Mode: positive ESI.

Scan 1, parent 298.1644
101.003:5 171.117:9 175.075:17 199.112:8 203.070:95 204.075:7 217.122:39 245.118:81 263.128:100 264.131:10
Ion C15H24NO5+, likely [M+NH4]+ of C15H20O5; structure open. Class: Prenol lipids. (p = 0.99). RT 263 s.
Peaks: 171.117: C13H15+; 199.112: C14H15O+ (CH9NO4 lost); 203.070: C12H11O3+ (C3H13NO2 lost); 217.122: C14H17O2+ (CH7NO3 lost); 245.118: C15H17O3+ (2 H2O + NH3 lost); 263.128: C15H19O4+ (H2O + NH3 lost)
Candidates for C15H20O5 [M+NH4]+, with the chance of each: Koningic acid, CC(C)C1CCC2(CO2)C2C(=O)OCC(C(=O)O)=CC12, p=12%; CC(C)C1CCC2=C(C(=O)OC2)C1C=C(CO)C(=O)O, p=4%; none of these, p=84%

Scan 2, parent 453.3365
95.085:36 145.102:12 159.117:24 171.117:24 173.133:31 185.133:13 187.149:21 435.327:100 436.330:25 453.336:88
Ion formula C30H45O3+; adduct and structure open. (p = 1.00). RT 252 s.
Peaks: 95.085: C7H11+; 145.102: C11H13+; 159.117: C12H15+; 171.117: C13H15+; 173.133: C13H17+; 185.133: C14H17+; 187.149: C14H19+; 435.327: C30H43O2+ (H2O lost); 453.336: C30H45O3+ (precursor)

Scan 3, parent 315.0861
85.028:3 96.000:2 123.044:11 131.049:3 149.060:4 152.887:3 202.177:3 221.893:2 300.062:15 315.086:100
Ion C17H15O6+, likely [M+H]+ of C17H14O6; structure open. Class: Isoflavonoids. (p = 0.93). RT 221 s.
Peaks: 85.028: C4H5O2+; 123.044: C7H7O2+; 131.049: C9H7O+; 149.060: C9H9O2+; 300.062: C16H12O6+•; 315.086: C17H15O6+ (precursor)
Candidates for C17H14O6 [M+H]+, with the chance of each: 7,3'-Di-O-methylorobol, COc1cc(O)c2c(=O)c(-c3ccc(O)c(OC)c3)coc2c1, p=10%; Odoratin, COc1ccc(-c2coc3cc(O)c(OC)cc3c2=O)cc1O, p=4%; none of these, p=86%

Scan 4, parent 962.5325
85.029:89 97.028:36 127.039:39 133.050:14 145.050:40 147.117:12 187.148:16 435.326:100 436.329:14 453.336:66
[M+NH4]+ of C47H76O19; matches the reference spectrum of CC(=CCCC(C)C1CC(O)C2(C)C3CCC4C(C)(C)C(OC5OC(COC6OCC(O)C(O)C6O)C(O)C(O)C5O)CCC45CC35CC(O)C12C)C(=O)OC1OC(CO)C(O)C(O)C1O. Regioisomers cannot be ruled out by MS2. (Lipids and lipid-like molecules > Steroids and steroid derivatives). RT 251 s.
Peaks: 85.029: C4H5O2+; 97.028: C5H5O2+; 127.039: C6H7O3+; 133.050: C5H9O4+; 145.050: C6H9O4+; 147.117: C11H15+; 187.148: C14H19+; 435.326: C30H43O2+; 453.336: C30H45O3+

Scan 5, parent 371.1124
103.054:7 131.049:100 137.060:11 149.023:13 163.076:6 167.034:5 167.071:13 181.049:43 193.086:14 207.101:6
Ion formula C20H19O7+; adduct and structure open. (p = 0.98). RT 249 s.
Peaks: 103.054: C8H7+; 131.049: C9H7O+; 137.060: C8H9O2+; 149.023: C8H5O3+; 163.076: C10H11O2+; 167.034: C8H7O4+; 167.071: C9H11O3+; 181.049: C9H9O4+; 193.086: C11H13O3+; 207.101: C12H15O3+

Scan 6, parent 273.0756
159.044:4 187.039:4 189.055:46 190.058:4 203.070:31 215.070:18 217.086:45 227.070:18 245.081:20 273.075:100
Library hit: 7-methoxy-8-(3-methyl-5-oxo-2H-furan-4-yl)chromen-2-one; C15H12O5; [M+H]+; COc1ccc2ccc(=O)oc2c1C1=C(C)COC1=O. Class: Coumarins and derivatives. RT 214 s.
Peaks: 159.044: C10H7O2+; 187.039: C11H7O3+ (C4H6O2 lost); 189.055: C11H9O3+ (C4H4O2 lost); 203.070: C12H11O3+ (C3H2O2 lost); 215.070: C13H11O3+ (C2H2O2 lost); 217.086: C13H13O3+ (C2O2 lost); 227.070: C14H11O3+ (CH2O2 lost); 245.081: C14H13O4+ (CO lost); 273.075: C15H13O5+ (precursor)

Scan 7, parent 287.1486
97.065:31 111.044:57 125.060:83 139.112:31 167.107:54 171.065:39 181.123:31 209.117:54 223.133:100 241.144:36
Neutral formula C14H22O6 ([M+H]+); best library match methyl 2-ethyl-4-[(3R,4R,5S)-5-hydroxy-4,5-dimethyl-2-oxooxolan-3-yl]-2-methyl-3-oxobutanoate, SMILES O=C(CC1C(=O)OC(C)(O)C1C)C(C)(CC)C(=O)OC. (Lipids and lipid-like molecules / Fatty Acyls). RT 303 s.
Peaks: 97.065: C6H9O+; 111.044: C6H7O2+; 125.060: C7H9O2+; 139.112: C9H15O+; 167.107: C10H15O2+; 171.065: C8H11O4+ (piece *C(=O)CC1C(=O)OC(C)(O)C1C); 181.123: C11H17O2+; 209.117: C12H17O3+ (C2H6O3 lost); 223.133: C13H19O3+ (CH2O2 + H2O lost); 241.144: C13H21O4+ (CH2O2 lost)

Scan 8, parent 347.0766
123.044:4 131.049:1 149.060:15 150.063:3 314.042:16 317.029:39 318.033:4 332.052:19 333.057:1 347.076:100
Ion formula C17H15O8+; adduct and structure open. Class: Flavonoids. (p = 1.00). RT 277 s.
Peaks: 123.044: C7H7O2+; 149.060: C9H9O2+; 314.042: C16H10O7+•; 317.029: C15H9O8+ (C2H6 lost); 332.052: C16H12O8+•; 347.076: C17H15O8+ (precursor)

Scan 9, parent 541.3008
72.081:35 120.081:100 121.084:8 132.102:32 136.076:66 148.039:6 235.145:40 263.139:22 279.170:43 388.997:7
Ion C29H41N4O6+, likely [M+H]+ of C29H40N4O6; structure open. Class: Polypeptides. (p = 0.99). RT 296 s.
Peaks: 72.081: C4H10N+; 120.081: C8H10N+; 132.102: C6H14NO2+; 136.076: C8H10NO+; 148.039: C8H6NO2+; 235.145: C13H19N2O2+; 263.139: C14H19N2O3+; 279.170: C15H23N2O3+
Candidates for C29H40N4O6 [M+H]+, with the chance of each: CC(C)CC(NC(=O)C(Cc1ccccc1)NC(=O)C(Cc1ccc(O)cc1)NC(=O)C(N)C(C)C)C(=O)O (in silico), p=17%; none of these, p=83%

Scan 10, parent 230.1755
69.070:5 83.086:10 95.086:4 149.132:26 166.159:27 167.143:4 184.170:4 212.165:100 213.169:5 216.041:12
Ion C12H24NO3+, likely [M+H]+ of C12H23NO3; structure open. Class: Fatty Acyls. (p = 0.95). RT 291 s.
Peaks: 69.070: C5H9+; 83.086: C6H11+; 149.132: C11H17+ (CH7NO3 lost); 166.159: C11H20N+ (CH2O2 + H2O lost); 167.143: C11H19O+ (CH5NO2 lost); 212.165: C12H22NO2+ (H2O lost)
Candidates for C12H23NO3 [M+H]+, with the chance of each: 12-amino-12-oxododecanoic acid, NC(=O)CCCCCCCCCCC(=O)O (in silico), p=21%; none of these, p=79%

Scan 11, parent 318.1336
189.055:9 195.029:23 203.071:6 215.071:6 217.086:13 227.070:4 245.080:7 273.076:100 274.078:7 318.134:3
Ion formula C17H20NO5+; adduct and structure open. (p = 0.99). RT 214 s.
Peaks: 189.055: C11H9O3+; 195.029: C9H7O5+; 203.071: C12H11O3+; 215.071: C13H11O3+; 217.086: C13H13O3+; 227.070: C14H11O3+ (C3H9NO2 lost); 245.080: C14H13O4+ (C3H7NO lost); 273.076: C15H13O5+ (C2H7N lost); 318.134: C17H20NO5+ (precursor)

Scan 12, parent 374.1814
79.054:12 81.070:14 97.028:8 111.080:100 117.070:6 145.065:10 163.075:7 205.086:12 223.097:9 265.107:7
Putatively [(E)-3-acetyloxy-7-hydroxy-6-methoxy-7-(6-oxo-2,3-dihydropyran-2-yl)hept-4-en-2-yl] acetate (C17H24O8, [M+NH4]+): COC(C=CC(OC(C)=O)C(C)OC(C)=O)C(O)C1CC=CC(=O)O1. (Organic acids and derivatives > Carboxylic acids and derivatives). RT 209 s.
Peaks: 79.054: C6H7+; 81.070: C6H9+; 97.028: C5H5O2+ (piece *C1CC=CC(=O)O1); 111.080: C7H11O+; 117.070: C9H9+; 145.065: C10H9O+; 163.075: C10H11O2+; 205.086: C12H13O3+; 223.097: C12H15O4+; 265.107: C14H17O5+

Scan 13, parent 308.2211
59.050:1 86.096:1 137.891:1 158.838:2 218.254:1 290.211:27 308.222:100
Tentative composition C18H30NO3+. (p = 0.72). RT 279 s.
Peaks: 59.050: C3H7O+; 86.096: C5H12N+; 290.211: C18H28NO2+ (H2O lost); 308.222: C18H30NO3+ (precursor)
Candidates for C18H29NO3 [M+H]+, with the chance of each: O=C(O)CC1(CN2CC3(CCCCC3)CC2=O)CCCCC1, p=12%; none of these, p=88%

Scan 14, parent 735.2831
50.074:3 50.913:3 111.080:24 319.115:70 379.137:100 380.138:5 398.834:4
Ion formula C34H48NaO16+; adduct and structure open. (p = 1.00). RT 215 s.
Peaks: 111.080: C7H11O+; 319.115: C15H20NaO6+; 379.137: C17H24NaO8+

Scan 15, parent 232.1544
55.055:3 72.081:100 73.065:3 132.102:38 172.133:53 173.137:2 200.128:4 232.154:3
Putatively methyl 2-[(2-hydroxy-3-methylbutanoyl)amino]-3-methylbutanoate [IIN-based: Match] (C11H21NO4, [M+H]+): COC(=O)C(NC(=O)C(O)C(C)C)C(C)C. (Carboxylic acids and derivatives). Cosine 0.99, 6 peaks. RT 234 s.
Peaks: 55.055: C4H7+; 72.081: C4H10N+ valine immonium; 73.065: C4H9O+ (piece *C(O)C(C)C); 132.102: C6H14NO2+ (piece *NC(C(=O)OC)C(C)C); 172.133: C9H18NO2+ (piece *C(NC(=O)C(O)C(C)C)C(C)C); 200.128: C10H18NO3+ (CH4O lost); 232.154: C11H22NO4+ (precursor)

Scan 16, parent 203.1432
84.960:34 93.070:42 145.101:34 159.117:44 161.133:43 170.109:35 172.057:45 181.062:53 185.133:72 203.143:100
Ion formula C14H19O+; adduct and structure open. May be an in-source fragment. (p = 0.99). RT 305 s.
Peaks: 93.070: C7H9+; 145.101: C11H13+ (C3H6O lost); 159.117: C12H15+ (C2H4O lost); 161.133: C12H17+ (C2H2O lost); 170.109: C13H14+•; 185.133: C14H17+ (H2O lost); 203.143: C14H19O+ (precursor)

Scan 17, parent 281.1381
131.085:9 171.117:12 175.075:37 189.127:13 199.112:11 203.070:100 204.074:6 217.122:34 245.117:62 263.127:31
Ion C15H21O5+, likely [M+H]+ of C15H20O5; structure open. Class: Prenol lipids. (p = 0.99). RT 261 s.
Peaks: 131.085: C10H11+; 171.117: C13H15+; 175.075: C11H11O2+; 189.127: C13H17O+ (C2H4O4 lost); 199.112: C14H15O+ (CH6O4 lost); 203.070: C12H11O3+ (C3H10O2 lost); 217.122: C14H17O2+ (CH2O2 + H2O lost); 245.117: C15H17O3+ (2 H2O lost); 263.127: C15H19O4+ (H2O lost)
Candidates for C15H20O5 [M+H]+, with the chance of each: Koningic acid, CC(C)C1CCC2(CO2)C2C(=O)OCC(C(=O)O)=CC12, p=45%; CC(C)C1CCC2=C(C(=O)OC2)C1C=C(CO)C(=O)O, p=35%; none of these, p=20%

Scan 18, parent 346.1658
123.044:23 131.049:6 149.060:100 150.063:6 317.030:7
Ion formula C19H24NO5+; adduct and structure open. (p = 1.00). RT 288 s.
Peaks: 123.044: C7H7O2+; 131.049: C9H7O+; 149.060: C9H9O2+

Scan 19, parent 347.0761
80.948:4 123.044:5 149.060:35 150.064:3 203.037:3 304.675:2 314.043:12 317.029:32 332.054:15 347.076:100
Ion formula C17H15O8+; adduct and structure open. (p = 1.00). RT 255 s.
Peaks: 123.044: C7H7O2+; 149.060: C9H9O2+; 314.043: C16H10O7+•; 317.029: C15H9O8+ (C2H6 lost); 332.054: C16H12O8+•; 347.076: C17H15O8+ (precursor)

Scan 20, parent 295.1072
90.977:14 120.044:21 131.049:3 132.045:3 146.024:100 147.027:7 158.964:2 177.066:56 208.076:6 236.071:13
Putatively cyclopenin (C17H14N2O3, [M+H]+): CN1C(=O)c2ccccc2NC(=O)C12OC2c1ccccc1. Compound class: Organoheterocyclic compounds > Benzodiazepines. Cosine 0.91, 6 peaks. RT 280 s.
Peaks: 120.044: C7H6NO+; 132.045: C8H6NO+; 177.066: C9H9N2O2+; 208.076: C14H10NO+ (C3H5NO2 lost); 236.071: C15H10NO2+ (C2H5NO lost)

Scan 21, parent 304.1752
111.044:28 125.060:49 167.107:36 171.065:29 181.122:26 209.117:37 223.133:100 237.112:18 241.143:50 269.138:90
Level 2: methyl 2-ethyl-4-[(3R,4R,5S)-5-hydroxy-4,5-dimethyl-2-oxooxolan-3-yl]-2-methyl-3-oxobutanoate | C14H22O6 | [M+NH4]+ | CCC(C)(C(=O)CC1C(=O)OC(C)(O)C1C)C(=O)OC. (Lipids and lipid-like molecules / Fatty Acyls). RT 301 s.
Peaks: 111.044: C6H7O2+; 125.060: C7H9O2+; 167.107: C10H15O2+; 171.065: C8H11O4+ (piece *C(=O)CC1C(=O)OC(C)(O)C1C); 181.122: C11H17O2+; 209.117: C12H17O3+ (C2H9NO3 lost); 223.133: C13H19O3+ (CH7NO3 lost); 237.112: C13H17O4+ (CH9NO2 lost); 241.143: C13H21O4+ (CH5NO2 lost); 269.138: C14H21O5+ (H2O + NH3 lost)

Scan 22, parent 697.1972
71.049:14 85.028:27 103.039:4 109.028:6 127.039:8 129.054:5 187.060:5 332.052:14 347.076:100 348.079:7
Ion formula C31H37O18+; adduct and structure open. Class: Flavonoids. (p = 1.00). RT 268 s.
Peaks: 71.049: C4H7O+; 85.028: C4H5O2+; 103.039: C4H7O3+; 109.028: C6H5O2+; 127.039: C6H7O3+; 129.054: C6H9O3+; 187.060: C8H11O5+; 332.052: C16H12O8+•; 347.076: C17H15O8+

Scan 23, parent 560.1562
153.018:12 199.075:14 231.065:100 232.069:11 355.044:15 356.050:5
Level 2: C30H22O10 | [M+NH4]+ | O=C1Oc2cc(O)cc(O)c2C(c2ccc(O)cc2)C1C1C(=O)Oc2cc(O)cc(O)c2C1c1ccc(O)cc1. Belongs to Phenylpropanoids and polyketides / Neoflavonoids. RT 264 s.
Peaks: 153.018: C7H5O4+; 199.075: C13H11O2+; 231.065: C13H11O4+; 355.044: C18H11O8+

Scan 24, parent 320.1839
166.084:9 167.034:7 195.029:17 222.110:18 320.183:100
Ion C16H27NNaO4+, likely [M+Na]+ of C16H27NO4; structure open. (p = 0.98). RT 248 s.
Peaks: 166.084: C7H13NNaO2+; 167.034: C8H7O4+; 222.110: C10H17NNaO3+ (C6H10O lost); 320.183: C16H27NNaO4+ (precursor)

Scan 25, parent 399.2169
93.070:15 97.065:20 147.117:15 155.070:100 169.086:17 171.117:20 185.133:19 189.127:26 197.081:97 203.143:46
Ion formula C24H31O5+; adduct and structure open. Class: Fatty Acyls. (p = 1.00). RT 298 s.
Peaks: 93.070: C7H9+; 97.065: C6H9O+; 147.117: C11H15+; 155.070: C8H11O3+; 169.086: C9H13O3+; 171.117: C13H15+; 185.133: C14H17+; 189.127: C13H17O+; 197.081: C10H13O4+; 203.143: C14H19O+
Candidates, with the chance of each: Penicyrone B, COc1c(C)c(C(C)(O)C=C(C)C(O)C(C)=CC2(C)OC(C)C3(C)OC23)oc(=O)c1C as [M+H-2H2O]+, p=22%; Verrucosidin, COc1c(C)c(C2(C)OC2C(C)=CC(C)=CC2(C)OC(C)C3(C)OC23)oc(=O)c1C as [M+H-H2O]+, p=19%; Verrucosidinol, COc1c(C)c(C(C)(O)C(O)C(C)=CC(C)=CC2(C)OC(C)C3(C)OC23)oc(=O)c1C as [M+H-2H2O]+, p=16%; none of these, p=43%

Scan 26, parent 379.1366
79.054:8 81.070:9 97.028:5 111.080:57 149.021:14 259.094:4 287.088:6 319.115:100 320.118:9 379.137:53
Ion formula C17H24NaO8+; adduct and structure open. Class: Carboxylic acids and derivatives. (p = 0.99). RT 213 s.
Peaks: 79.054: C6H7+; 81.070: C6H9+; 97.028: C5H5O2+; 111.080: C7H11O+; 149.021: C6H6NaO3+; 287.088: C14H16NaO5+ (C3H8O3 lost); 319.115: C15H20NaO6+ (C2H4O2 lost); 379.137: C17H24NaO8+ (precursor)

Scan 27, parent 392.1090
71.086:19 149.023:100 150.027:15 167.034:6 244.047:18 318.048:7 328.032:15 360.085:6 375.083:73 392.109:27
Precursor ion composition C17H18N3O8+; no structure assigned. RT 260 s.
Peaks: 71.086: C5H11+; 149.023: C8H5O3+; 167.034: C8H7O4+; 244.047: C12H8N2O4+•; 328.032: C15H8N2O7+•; 375.083: C17H15N2O8+ (NH3 lost); 392.109: C17H18N3O8+ (precursor)

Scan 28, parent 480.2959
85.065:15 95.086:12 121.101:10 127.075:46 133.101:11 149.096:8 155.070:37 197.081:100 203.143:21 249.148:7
Ion C26H42NO7+, likely [M+NH4]+ of C26H38O7; structure open. Class: Pyrans. (p = 0.98). RT 301 s.
Peaks: 85.065: C5H9O+; 95.086: C7H11+; 121.101: C9H13+; 127.075: C7H11O2+; 133.101: C10H13+; 149.096: C10H13O+; 155.070: C8H11O3+; 197.081: C10H13O4+; 203.143: C14H19O+; 249.148: C15H21O3+
Candidates for C26H38O7 [M+NH4]+, with the chance of each: COc1c(C)c(C(C)(O)C=C(C)C(O)C(C)=CC2(C)OC(C)C3(C)C(C)OC23)oc(=O)c1C (in silico), p=11%; none of these, p=89%

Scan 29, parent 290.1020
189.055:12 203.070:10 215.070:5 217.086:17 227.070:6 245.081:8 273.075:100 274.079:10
Ion C15H16NO5+, likely [M+NH4]+ of C15H12O5; structure open. Class: Coumarins and derivatives. (p = 0.95). RT 216 s.
Peaks: 189.055: C11H9O3+; 203.070: C12H11O3+ (C3H5NO2 lost); 215.070: C13H11O3+ (C2H5NO2 lost); 217.086: C13H13O3+ (C2H3NO2 lost); 227.070: C14H11O3+ (CH5NO2 lost); 245.081: C14H13O4+ (CH3NO lost); 273.075: C15H13O5+ (NH3 lost)
Candidates for C15H12O5 [M+NH4]+, with the chance of each: 7-methoxy-8-(3-methyl-5-oxo-2H-furan-4-yl)chromen-2-one, COc1ccc2ccc(=O)oc2c1C1=C(C)COC1=O, p=39%; 7-methoxy-8-(4-methyl-5-oxo-2H-furan-3-yl)chromen-2-one, COc1ccc2ccc(=O)oc2c1C1=C(C)C(=O)OC1, p=18%; 7-methoxy-6-(4-methyl-5-oxo-2H-furan-2-yl)chromen-2-one, COc1cc2oc(=O)ccc2cc1C1C=C(C)C(=O)O1, p=4%; none of these, p=39%

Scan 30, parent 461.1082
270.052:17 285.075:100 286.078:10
Ion C22H21O11+, likely [M+H]+ of C22H20O11; structure open. (p = 0.98). RT 213 s.
Peaks: 270.052: C15H10O5+•; 285.075: C16H13O5+

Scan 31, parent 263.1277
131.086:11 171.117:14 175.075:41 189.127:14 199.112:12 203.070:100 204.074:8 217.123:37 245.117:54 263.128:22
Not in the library, but it fragments like 2-(hydroxymethyl)-3-(3-oxo-5-propan-2-yl-4,5,6,7-tetrahydro-1H-2-benzofuran-4-yl)prop-2-enoic acid (CC(C)C1CCC2=C(C(=O)OC2)C1C=C(CO)C(=O)O) offset by -18.0106 = -H2O. That gives C15H19O4+. Reads as water lost: an anhydro form, or an in-source dehydration ion of the same compound. Treat the relationship as a lead only. RT 261 s.
Peaks: 131.086: C10H11+; 171.117: C13H15+ (C2H4O4 lost); 175.075: C11H11O2+ (C4H8O2 lost); 189.127: C13H17O+ (C2H2O3 lost); 199.112: C14H15O+ (CH2O2 + H2O lost); 203.070: C12H11O3+ (C3H8O lost); 217.123: C14H17O2+ (CH2O2 lost); 245.117: C15H17O3+ (H2O lost); 263.128: C15H19O4+ (precursor)

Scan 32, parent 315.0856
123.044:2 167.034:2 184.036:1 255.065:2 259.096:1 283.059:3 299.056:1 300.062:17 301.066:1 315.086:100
Ion C17H15O6+, likely [M+H]+ of C17H14O6; structure open. Class: Isoflavonoids. (p = 0.97). RT 284 s.
Peaks: 123.044: C7H7O2+; 167.034: C8H7O4+; 255.065: C15H11O4+ (C2H4O2 lost); 259.096: C15H15O4+ (C2O2 lost); 283.059: C16H11O5+ (CH4O lost); 299.056: C16H11O6+ (CH4 lost); 300.062: C16H12O6+•; 315.086: C17H15O6+ (precursor)
Candidates for C17H14O6 [M+H]+, with the chance of each: 7,3'-Di-O-methylorobol, COc1cc(O)c2c(=O)c(-c3ccc(O)c(OC)c3)coc2c1, p=10%; Odoratin, COc1ccc(-c2coc3cc(O)c(OC)cc3c2=O)cc1O, p=4%; none of these, p=86%

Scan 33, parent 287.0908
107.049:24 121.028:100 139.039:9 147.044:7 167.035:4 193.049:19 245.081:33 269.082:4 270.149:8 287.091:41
[M+H]+ of licochalcone B (C16H14O5); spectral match. COc1c(C=CC(=O)c2ccc(O)cc2)ccc(O)c1O. Belongs to Phenylpropanoids and polyketides > Linear 1,3-diarylpropanoids. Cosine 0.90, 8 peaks. RT 229 s.
Peaks: 107.049: C7H7O+; 121.028: C7H5O2+ (piece *C(=O)c1ccc(O)cc1); 139.039: C7H7O3+ (piece *c1ccc(O)c(O)c1OC); 147.044: C9H7O2+ coumaroyl acylium; 167.035: C8H7O4+; 193.049: C10H9O4+ (piece *C(=O)C=Cc1ccc(O)c(O)c1OC); 245.081: C14H13O4+ (C2H2O lost); 269.082: C16H13O4+ (H2O lost); 287.091: C16H15O5+ (precursor)

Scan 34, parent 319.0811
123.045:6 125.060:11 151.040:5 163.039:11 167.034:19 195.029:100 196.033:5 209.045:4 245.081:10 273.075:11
Ion C16H15O7+, likely [M+H]+ of C16H14O7; structure open. Class: Benzene and substituted derivatives. (p = 0.99). RT 234 s.
Peaks: 123.045: C7H7O2+; 125.060: C7H9O2+; 151.040: C8H7O3+; 163.039: C9H7O3+; 167.034: C8H7O4+; 195.029: C9H7O5+; 209.045: C10H9O5+; 245.081: C14H13O4+ (C2H2O3 lost); 273.075: C15H13O5+ (CH2O2 lost)

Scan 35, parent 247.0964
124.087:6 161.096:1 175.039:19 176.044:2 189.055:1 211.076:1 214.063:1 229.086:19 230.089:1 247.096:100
Ion C14H15O4+, likely [M+H]+ of C14H14O4; structure open. Class: Coumarins and derivatives. (p = 0.94). RT 233 s.
Peaks: 161.096: C11H13O+ (C3H2O3 lost); 175.039: C10H7O3+ (C4H8O lost); 189.055: C11H9O3+ (C3H6O lost); 211.076: C14H11O2+ (2 H2O lost); 229.086: C14H13O3+ (H2O lost); 247.096: C14H15O4+ (precursor)
Candidates for C14H14O4 [M+H]+, with the chance of each: CC1(C)Oc2ccc3ccc(=O)oc3c2CC1O, p=28%; columbianetin, CC(C)(O)C1Cc2c(ccc3ccc(=O)oc23)O1, p=14%; CC1(CO)CCc2c(ccc3ccc(=O)oc23)O1, p=11%; CC(CO)C1Cc2c(ccc3ccc(=O)oc23)O1 (in silico), p=8%; CC1(C)OC1Cc1c(O)ccc2ccc(=O)oc12, p=3%; none of these, p=36%

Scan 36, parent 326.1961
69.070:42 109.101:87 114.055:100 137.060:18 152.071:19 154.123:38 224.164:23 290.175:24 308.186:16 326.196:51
Ion formula C17H28NO5+; adduct and structure open. (p = 1.00). RT 216 s.
Peaks: 69.070: C5H9+; 109.101: C8H13+; 114.055: C5H8NO2+; 137.060: C8H9O2+; 152.071: C8H10NO2+; 154.123: C9H16NO+; 224.164: C13H22NO2+; 290.175: C17H24NO3+ (2 H2O lost); 308.186: C17H26NO4+ (H2O lost); 326.196: C17H28NO5+ (precursor)

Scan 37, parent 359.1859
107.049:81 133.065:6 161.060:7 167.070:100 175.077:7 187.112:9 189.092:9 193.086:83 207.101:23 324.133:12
Ion formula C21H27O5+; adduct and structure open. Class: Diarylheptanoids. (p = 1.00). RT 247 s.
Peaks: 107.049: C7H7O+; 133.065: C9H9O+; 161.060: C10H9O2+; 167.070: C9H11O3+; 187.112: C13H15O+; 189.092: C12H13O2+; 193.086: C11H13O3+; 207.101: C12H15O3+

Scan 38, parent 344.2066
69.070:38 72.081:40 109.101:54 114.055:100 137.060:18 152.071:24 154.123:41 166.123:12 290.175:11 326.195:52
Level 3: C17H29NO6 | [M+H]+ | 3-hydroxy-6-[[(E)-3-hydroxy-2,4-dimethylhept-4-enoyl]amino]-2,4-dimethyl-5-oxohexanoic acid or isomer | CCC=C(C)C(O)C(C)C(=O)NCC(=O)C(C)C(O)C(C)C(=O)O. Compound class: Organic acids and derivatives / Hydroxy acids and derivatives. RT 217 s.
Peaks: 69.070: C5H9+; 109.101: C8H13+; 114.055: C5H8NO2+; 137.060: C8H9O2+; 152.071: C8H10NO2+; 154.123: C9H16NO+; 166.123: C10H16NO+; 290.175: C17H24NO3+ (3 H2O lost); 326.195: C17H28NO5+ (H2O lost)

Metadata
Acquired on: Q-Exactive plus
Dose: concentration level 2
Method: MS1 resolution 17K, TOP8
Run type: standard
Material: NIH standard mixture
Title: MassFuser evaluation - NIH and NIST datasets
MassIVE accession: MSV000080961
